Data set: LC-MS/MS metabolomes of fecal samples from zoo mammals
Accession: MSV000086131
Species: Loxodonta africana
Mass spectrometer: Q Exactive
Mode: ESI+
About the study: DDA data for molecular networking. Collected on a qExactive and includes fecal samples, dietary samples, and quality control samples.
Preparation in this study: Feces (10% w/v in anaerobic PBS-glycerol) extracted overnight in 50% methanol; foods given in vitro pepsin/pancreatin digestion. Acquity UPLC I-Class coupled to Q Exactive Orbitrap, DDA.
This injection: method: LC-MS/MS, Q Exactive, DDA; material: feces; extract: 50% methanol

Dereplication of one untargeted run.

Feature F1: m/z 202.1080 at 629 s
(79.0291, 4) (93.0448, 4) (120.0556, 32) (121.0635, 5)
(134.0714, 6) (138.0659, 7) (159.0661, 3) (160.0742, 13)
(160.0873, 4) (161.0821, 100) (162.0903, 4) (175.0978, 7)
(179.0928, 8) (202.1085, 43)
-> The ion is C10H12N5+. Estimated probability 0.99.
Peak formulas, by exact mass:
- 202.1085: C10H12N5+ (precursor)
- 175.0978: C9H11N4+ (HCN lost)
- 161.0821: C8H9N4+ (C2H3N lost)
- 160.0742: C8H8N4+•
- 134.0714: C7H8N3+ (C3H4N2 lost)
- 120.0556: C6H6N3+ (C4H6N2 lost)
- 93.0448: C5H5N2+

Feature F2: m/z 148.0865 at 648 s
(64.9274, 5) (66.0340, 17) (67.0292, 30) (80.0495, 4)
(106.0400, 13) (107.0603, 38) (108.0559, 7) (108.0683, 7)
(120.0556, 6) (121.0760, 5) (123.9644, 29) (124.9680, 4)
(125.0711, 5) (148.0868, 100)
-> The ion is C8H10N3+. Estimated probability 0.93.
Peak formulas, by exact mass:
- 148.0868: C8H10N3+ (precursor)
- 121.0760: C7H9N2+ (HCN lost)
- 120.0556: C6H6N3+ (C2H4 lost)
- 108.0683: C6H8N2+•
- 108.0559: C5H6N3+ (C3H4 lost)
- 107.0603: C6H7N2+ (C2H3N lost)
- 106.0400: C5H4N3+ (C3H6 lost)
- 80.0495: C5H6N+ (C3H4N2 lost)
- 67.0292: C3H3N2+ (C5H7N lost)
- 66.0340: C4H4N+ (C4H6N2 lost)

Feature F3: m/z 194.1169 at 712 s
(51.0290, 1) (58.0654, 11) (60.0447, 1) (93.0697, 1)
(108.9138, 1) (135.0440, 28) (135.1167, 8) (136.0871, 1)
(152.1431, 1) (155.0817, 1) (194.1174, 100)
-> The ion is C11H16NO2+. Estimated probability 1.00.
Peak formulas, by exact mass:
- 194.1174: C11H16NO2+ (precursor)
- 135.1167: C10H15+ (CHNO2 lost)
- 135.0440: C8H7O2+ (C3H9N lost)
- 60.0447: C2H6NO+
- 58.0654: C3H8N+
Structure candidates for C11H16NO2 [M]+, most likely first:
- (4-carboxyphenyl)methyl-trimethylazanium, C[N+](C)(C)Cc1ccc(C(=O)O)cc1 (0.30)
- none of these (0.70)

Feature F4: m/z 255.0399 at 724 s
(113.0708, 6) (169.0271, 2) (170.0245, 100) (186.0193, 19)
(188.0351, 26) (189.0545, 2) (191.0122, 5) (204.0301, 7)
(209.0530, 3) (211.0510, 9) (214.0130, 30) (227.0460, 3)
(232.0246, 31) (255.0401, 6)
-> No confident match or formula.

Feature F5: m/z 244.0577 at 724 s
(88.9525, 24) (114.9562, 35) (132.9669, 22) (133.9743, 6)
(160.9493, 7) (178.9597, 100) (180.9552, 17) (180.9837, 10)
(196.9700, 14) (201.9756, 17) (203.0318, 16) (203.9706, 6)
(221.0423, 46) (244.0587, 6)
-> No annotation.

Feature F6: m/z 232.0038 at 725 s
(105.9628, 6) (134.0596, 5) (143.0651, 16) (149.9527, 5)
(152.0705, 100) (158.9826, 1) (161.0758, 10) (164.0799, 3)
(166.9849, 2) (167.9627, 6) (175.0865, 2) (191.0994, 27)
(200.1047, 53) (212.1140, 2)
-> Unknown.

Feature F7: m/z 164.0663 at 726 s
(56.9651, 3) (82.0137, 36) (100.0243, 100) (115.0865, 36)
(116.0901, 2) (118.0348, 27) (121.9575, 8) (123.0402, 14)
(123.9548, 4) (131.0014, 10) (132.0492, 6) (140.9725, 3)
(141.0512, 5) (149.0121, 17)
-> No confident match or formula.

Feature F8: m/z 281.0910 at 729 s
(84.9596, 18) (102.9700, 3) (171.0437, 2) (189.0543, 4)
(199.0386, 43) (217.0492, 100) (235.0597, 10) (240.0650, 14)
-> Not annotated.
